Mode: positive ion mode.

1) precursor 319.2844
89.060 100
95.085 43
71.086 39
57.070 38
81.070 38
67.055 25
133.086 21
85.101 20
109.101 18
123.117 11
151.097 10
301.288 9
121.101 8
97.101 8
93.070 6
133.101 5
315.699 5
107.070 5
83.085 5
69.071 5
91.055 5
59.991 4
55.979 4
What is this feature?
Tentative: Triethylene Glycol Monododecyl Ether (C18H38O4, [M+H]+), CCCCCCCCCCCCOCCOCCOCCO, or a close isomer. The spectrum does not place double bonds or branches. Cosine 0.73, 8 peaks. Eluted at 642 s.
Assigned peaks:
- 57.070 C4H9+
- 71.086 C5H11+
- 85.101 C6H13+
- 97.101 C7H13+
- 107.070 C4H11O3+
- 151.097 C6H15O4+ (loss of C12H24)

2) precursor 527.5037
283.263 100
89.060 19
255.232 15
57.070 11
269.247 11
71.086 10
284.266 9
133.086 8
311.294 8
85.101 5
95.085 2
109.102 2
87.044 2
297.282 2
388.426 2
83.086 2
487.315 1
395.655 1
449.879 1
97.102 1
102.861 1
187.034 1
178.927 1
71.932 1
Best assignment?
Composition C33H67O4+; not identified further. (p = 0.95). Eluted at 642 s.
Assigned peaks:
- 57.070 C4H9+
- 71.086 C5H11+
- 85.101 C6H13+
- 255.232 C16H31O2+
- 269.247 C17H33O2+
- 283.263 C18H35O2+
- 311.294 C20H39O2+

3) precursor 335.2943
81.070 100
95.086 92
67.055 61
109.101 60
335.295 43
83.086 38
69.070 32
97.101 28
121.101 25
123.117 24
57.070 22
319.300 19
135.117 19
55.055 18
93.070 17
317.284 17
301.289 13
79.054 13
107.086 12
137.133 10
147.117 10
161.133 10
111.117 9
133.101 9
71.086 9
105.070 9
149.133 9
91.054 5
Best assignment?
Composition C22H39O2+; not identified further. Class: Fatty Acyls. (p = 1.00). Eluted at 643 s.
Assigned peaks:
- 55.055 C4H7+
- 57.070 C4H9+
- 67.055 C5H7+
- 69.070 C5H9+
- 71.086 C5H11+
- 79.054 C6H7+
- 81.070 C6H9+
- 83.086 C6H11+
- 91.054 C7H7+
- 93.070 C7H9+
- 95.086 C7H11+
- 97.101 C7H13+
- 105.070 C8H9+
- 107.086 C8H11+
- 109.101 C8H13+
- 111.117 C8H15+
- 121.101 C9H13+
- 123.117 C9H15+
- 133.101 C10H13+
- 135.117 C10H15+
- 137.133 C10H17+ (loss of C12H22O2)
- 147.117 C11H15+ (loss of C11H24O2)
- 149.133 C11H17+ (loss of C11H22O2)
- 161.133 C12H17+ (loss of C10H22O2)
- 317.284 C22H37O+ (loss of H2O)
- 335.295 C22H39O2+ (precursor)

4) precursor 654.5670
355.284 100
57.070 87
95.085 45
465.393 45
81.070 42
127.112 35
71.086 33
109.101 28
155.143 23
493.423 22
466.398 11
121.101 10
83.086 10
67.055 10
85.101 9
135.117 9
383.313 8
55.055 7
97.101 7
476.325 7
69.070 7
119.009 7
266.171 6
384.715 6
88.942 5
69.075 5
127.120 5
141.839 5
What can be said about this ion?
triacylglycerol; TG 36:1; C39H72O6; [M+NH4]+. Only the total of carbons and double bonds is known. Eluted at 643 s.
Assigned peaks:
- 55.055 C4H7+
- 57.070 C4H9+
- 67.055 C5H7+
- 69.070 C5H9+
- 71.086 C5H11+
- 81.070 C6H9+
- 83.086 C6H11+
- 85.101 C6H13+
- 95.085 C7H11+
- 97.101 C7H13+
- 109.101 C8H13+
- 121.101 C9H13+
- 127.112 C8H15O+
- 135.117 C10H15+
- 155.143 C10H19O+
- 355.284 C21H39O4+
- 465.393 C29H53O4+ (loss of C10H23NO2)

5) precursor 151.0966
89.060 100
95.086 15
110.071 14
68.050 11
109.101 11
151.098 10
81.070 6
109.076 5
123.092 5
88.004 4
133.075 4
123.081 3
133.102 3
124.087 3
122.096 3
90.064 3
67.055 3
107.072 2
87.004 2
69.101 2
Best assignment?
Composition C6H15O4+; not identified further. May be an in-source fragment. (p = 1.00). Eluted at 644 s.
Assigned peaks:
- 89.060 C4H9O2+ (loss of C2H6O2)
- 151.098 C6H15O4+ (precursor)

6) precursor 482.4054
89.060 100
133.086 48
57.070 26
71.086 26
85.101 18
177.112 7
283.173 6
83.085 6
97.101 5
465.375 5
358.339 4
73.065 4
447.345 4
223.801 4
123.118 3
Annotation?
C25H56NO7+; most likely C25H52O7 as [M+NH4]+. No structure assigned. (p = 0.98). Eluted at 645 s.
Assigned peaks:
- 57.070 C4H9+
- 71.086 C5H11+
- 73.065 C4H9O+
- 83.085 C6H11+
- 85.101 C6H13+
- 97.101 C7H13+
Possible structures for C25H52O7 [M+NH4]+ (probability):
- CCCCCCCCCCCCCOCCOCCOCCOCCOCCOCCO 30%
- CC(C)CCCCCCCCCCOCCOCCOCCOCCOCCOCCO 11%
- something else 59%

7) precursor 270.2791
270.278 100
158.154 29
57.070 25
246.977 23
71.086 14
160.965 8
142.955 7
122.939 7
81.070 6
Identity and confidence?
C17H36NO+; most likely C17H35NO as [M+H]+. No structure assigned. (p = 0.93). Eluted at 647 s.
Assigned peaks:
- 57.070 C4H9+
- 71.086 C5H11+ (loss of C12H25NO)
- 81.070 C6H9+ (loss of C11H27NO)
- 158.154 C9H20NO+ (loss of C8H16)
- 270.278 C17H36NO+ (precursor)

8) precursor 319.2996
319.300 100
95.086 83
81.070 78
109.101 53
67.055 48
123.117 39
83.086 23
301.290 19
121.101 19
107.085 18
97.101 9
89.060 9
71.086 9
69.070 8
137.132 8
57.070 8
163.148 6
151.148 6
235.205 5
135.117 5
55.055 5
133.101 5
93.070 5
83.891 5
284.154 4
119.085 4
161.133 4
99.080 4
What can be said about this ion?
Composition C22H39O+; not identified further. (p = 1.00). Eluted at 647 s.
Assigned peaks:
- 55.055 C4H7+
- 57.070 C4H9+
- 67.055 C5H7+
- 69.070 C5H9+
- 71.086 C5H11+
- 81.070 C6H9+
- 83.086 C6H11+
- 93.070 C7H9+
- 95.086 C7H11+
- 97.101 C7H13+
- 99.080 C6H11O+
- 107.085 C8H11+
- 109.101 C8H13+
- 119.085 C9H11+
- 121.101 C9H13+ (loss of C13H26O)
- 123.117 C9H15+ (loss of C13H24O)
- 133.101 C10H13+ (loss of C12H26O)
- 135.117 C10H15+ (loss of C12H24O)
- 137.132 C10H17+ (loss of C12H22O)
- 151.148 C11H19+ (loss of C11H20O)
- 161.133 C12H17+ (loss of C10H22O)
- 163.148 C12H19+ (loss of C10H20O)
- 235.205 C16H27O+ (loss of C6H12)
- 301.290 C22H37+ (loss of H2O)
- 319.300 C22H39O+ (precursor)

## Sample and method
Acquired on: Q Exactive
Sample: run type: blank
Project: ABX 3D Mouse Plates 22-28
MassIVE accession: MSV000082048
